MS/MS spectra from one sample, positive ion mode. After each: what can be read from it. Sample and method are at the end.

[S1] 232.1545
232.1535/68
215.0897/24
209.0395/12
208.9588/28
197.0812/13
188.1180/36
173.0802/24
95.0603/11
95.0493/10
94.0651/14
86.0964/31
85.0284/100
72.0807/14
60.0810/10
Fragments are those of a acylcarnitine. Mass fits CAR 4:0, C11H21NO4, as [M+H]+. The spectrum gives chain length, not branching or attachment site. Retention time: 0.6 min.
Assigned peaks: 232.1535 C11H22NO4+ (precursor) | 173.0802 C8H13O4+ loss of C3H9N | 95.0493 C6H7O+ | 94.0651 C6H8N+ | 86.0964 C5H12N+ | 85.0284 C4H5O2+ | 72.0807 C4H10N+ | 60.0810 C3H10N+

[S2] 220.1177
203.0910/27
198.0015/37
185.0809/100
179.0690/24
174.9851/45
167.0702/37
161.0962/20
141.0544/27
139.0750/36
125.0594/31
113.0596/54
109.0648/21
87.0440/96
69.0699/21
Likely formula C9H14O5 ([M+NH4]+, ion C9H18NO5+). Retention time: 0.7 min.
Assigned peaks: 203.0910 C9H15O5+ loss of NH3 | 185.0809 C9H13O4+ loss of H2O + NH3 | 167.0702 C9H11O3+ loss of 2 H2O + NH3 | 141.0544 C7H9O3+ loss of C2H9NO2 | 139.0750 C8H11O2+ loss of CH7NO3 | 125.0594 C7H9O2+ loss of C2H9NO3 | 113.0596 C6H9O2+ | 109.0648 C7H9O+ | 87.0440 C4H7O2+ | 69.0699 C5H9+

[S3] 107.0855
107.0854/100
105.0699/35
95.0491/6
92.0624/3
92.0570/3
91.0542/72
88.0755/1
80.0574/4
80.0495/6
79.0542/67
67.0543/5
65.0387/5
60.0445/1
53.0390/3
The ion is C8H11+. Possibly formed in the source. Retention time: 0.7 min.
Assigned peaks: 107.0854 C8H11+ (precursor) | 91.0542 C7H7+ loss of CH4 | 79.0542 C6H7+ loss of C2H4 | 67.0543 C5H7+ loss of C3H4 | 65.0387 C5H5+ loss of C3H6

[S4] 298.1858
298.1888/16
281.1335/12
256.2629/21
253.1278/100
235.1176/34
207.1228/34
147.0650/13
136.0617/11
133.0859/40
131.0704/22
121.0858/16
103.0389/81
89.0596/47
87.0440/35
Likely formula C12H24O7 ([M+NH4]+, ion C12H28NO7+). Retention time: 0.8 min.
Assigned peaks: 298.1888 C12H28NO7+ (precursor) | 253.1278 C10H21O7+ loss of C2H7N | 235.1176 C10H19O6+ loss of C2H9NO | 207.1228 C9H19O5+ loss of C3H9NO2 | 147.0650 C6H11O4+ | 133.0859 C6H13O3+ | 131.0704 C6H11O3+ | 121.0858 C5H13O3+ | 103.0389 C4H7O3+ | 89.0596 C4H9O2+ | 87.0440 C4H7O2+

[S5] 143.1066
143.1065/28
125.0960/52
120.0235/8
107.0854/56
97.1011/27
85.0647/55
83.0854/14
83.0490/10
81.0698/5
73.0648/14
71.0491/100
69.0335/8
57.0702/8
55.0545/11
The ion is C8H15O2+. Retention time: 0.8 min.
Assigned peaks: 143.1065 C8H15O2+ (precursor) | 125.0960 C8H13O+ loss of H2O | 107.0854 C8H11+ loss of 2 H2O | 97.1011 C7H13+ loss of CH2O2 | 85.0647 C5H9O+ loss of C3H6O | 83.0854 C6H11+ loss of C2H4O2 | 83.0490 C5H7O+ loss of C3H8O | 81.0698 C6H9+ loss of C2H6O2 | 73.0648 C4H9O+ loss of C4H6O | 71.0491 C4H7O+ loss of C4H8O | 69.0335 C4H5O+ loss of C4H10O | 57.0702 C4H9+ loss of C4H6O2 | 55.0545 C4H7+ loss of C4H8O2

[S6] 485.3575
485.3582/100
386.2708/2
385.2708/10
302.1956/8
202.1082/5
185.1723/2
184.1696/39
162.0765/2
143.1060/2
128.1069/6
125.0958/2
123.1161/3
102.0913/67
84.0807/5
Likely formula C26H48N2O6 ([M+H]+, ion C26H49N2O6+). Retention time: 0.8 min.
Assigned peaks: 485.3582 C26H49N2O6+ (precursor) | 385.2708 C20H37N2O5+ | 302.1956 C15H28NO5+ | 202.1082 C9H16NO4+ | 184.1696 C11H22NO+ | 128.1069 C7H14NO+ | 102.0913 C5H12NO+ | 84.0807 C5H10N+
Possible structures for C26H48N2O6 [M+H]+ (probability): CC1(C)CC(OC(=O)CCC(=O)OC2CC(C)(C)N(CCO)C(C)(C)C2)CC(C)(C)N1CCO: 0.49 | CCON1C(C)(C)CC(OC(=O)CCC(=O)OC2CC(C)(C)N(OCC)C(C)(C)C2)CC1(C)C: 0.05 | not listed: 0.46

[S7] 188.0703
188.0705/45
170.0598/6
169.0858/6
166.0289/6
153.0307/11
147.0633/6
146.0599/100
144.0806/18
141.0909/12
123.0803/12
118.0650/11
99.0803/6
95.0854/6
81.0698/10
The ion is C11H10NO2+. Retention time: 0.8 min.
Assigned peaks: 188.0705 C11H10NO2+ (precursor) | 170.0598 C11H8NO+ loss of H2O | 146.0599 C9H8NO+ loss of C2H2O | 144.0806 C10H10N+ loss of CO2 | 118.0650 C8H8N+ loss of C3H2O2

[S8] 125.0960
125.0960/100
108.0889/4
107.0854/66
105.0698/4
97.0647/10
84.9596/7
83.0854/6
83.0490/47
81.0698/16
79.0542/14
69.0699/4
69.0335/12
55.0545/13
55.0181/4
The ion is C8H13O+. Possibly formed in the source. Retention time: 0.8 min.
Assigned peaks: 125.0960 C8H13O+ (precursor) | 107.0854 C8H11+ loss of H2O | 97.0647 C6H9O+ loss of C2H4 | 83.0854 C6H11+ loss of C2H2O | 83.0490 C5H7O+ loss of C3H6 | 81.0698 C6H9+ loss of C2H4O | 79.0542 C6H7+ loss of C2H6O | 69.0699 C5H9+ loss of C3H4O | 69.0335 C4H5O+ loss of C4H8 | 55.0545 C4H7+ loss of C4H6O | 55.0181 C3H3O+ loss of C5H10

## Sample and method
Source given for the study: built environment
MS platform: Q Exactive
Extract: 50% ethanol
Method: C18 positive ESI Q Exactive Plus
Material: leather surface swab
Setting: research building
Surface location: couch_Rarmrest
Study: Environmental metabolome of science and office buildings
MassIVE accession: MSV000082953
